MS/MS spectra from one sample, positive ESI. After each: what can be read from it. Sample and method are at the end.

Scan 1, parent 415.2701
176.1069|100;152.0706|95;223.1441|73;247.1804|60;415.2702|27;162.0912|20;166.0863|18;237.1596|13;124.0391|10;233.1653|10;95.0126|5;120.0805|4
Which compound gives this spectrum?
Tentative composition C23H35N4O3+. (p = 0.65). tR 2.3 min.
Peaks: 95.0126 C5H3O2+; 120.0805 C8H10N+; 124.0391 C6H6NO2+; 152.0706 C8H10NO2+; 162.0912 C10H12NO+; 166.0863 C9H12NO2+; 176.1069 C11H14NO+; 223.1441 C12H19N2O2+; 233.1653 C14H21N2O+; 237.1596 C13H21N2O2+; 247.1804 C15H23N2O+; 415.2702 C23H35N4O3+ precursor

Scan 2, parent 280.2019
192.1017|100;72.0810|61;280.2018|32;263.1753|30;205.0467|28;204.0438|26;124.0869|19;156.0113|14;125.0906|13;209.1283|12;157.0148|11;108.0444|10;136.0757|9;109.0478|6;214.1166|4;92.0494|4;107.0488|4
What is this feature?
Likely formula C15H25N3O2 ([M+H]+, ion C15H26N3O2+). (p = 0.96). tR 2.3 min.
Peaks: 72.0810 C4H10N+; 92.0494 C6H6N+; 107.0488 C7H7O+; 108.0444 C6H6NO+; 124.0869 C6H10N3+; 136.0757 C8H10NO+; 192.1017 C11H14NO2+; 209.1283 C11H17N2O2+; 263.1753 C15H23N2O2+; 280.2018 C15H26N3O2+ precursor
Structure candidates for C15H25N3O2 [M+H]+, most likely first: NCCCCNCCCNC(=O)COc1ccccc1 (in silico) 0.09; NCCCCNCCCNC(=O)Cc1ccc(O)cc1 (in silico) 0.03; not listed 0.88

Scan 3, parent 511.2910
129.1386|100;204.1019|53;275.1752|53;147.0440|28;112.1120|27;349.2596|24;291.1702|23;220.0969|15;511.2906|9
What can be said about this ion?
Likely formula C28H38N4O5 ([M+H]+, ion C28H39N4O5+). Likely class: Cinnamic acids and derivatives. (p = 0.98). tR 2.3 min.
Peaks: 112.1120 C7H14N+; 129.1386 C7H17N2+; 147.0440 C9H7O2+; 204.1019 C12H14NO2+; 220.0969 C12H14NO3+; 275.1752 C16H23N2O2+; 291.1702 C16H23N2O3+; 349.2596 C19H33N4O2+; 511.2906 C28H39N4O5+ precursor
Structure candidates for C28H38N4O5 [M+H]+, most likely first: NCCCNCCCCNCCCN(C(=O)C=Cc1ccc(O)cc1)C(=O)C=Cc1ccc(O)c(O)c1 0.27; O=C(C=Cc1ccc(O)cc1)NCCCNCCCCNCCCNC(=O)C=Cc1ccc(O)c(O)c1 (in silico) 0.07; not listed 0.66

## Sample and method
Source given for the study: environmental samples
MS platform: Q Exactive
Method: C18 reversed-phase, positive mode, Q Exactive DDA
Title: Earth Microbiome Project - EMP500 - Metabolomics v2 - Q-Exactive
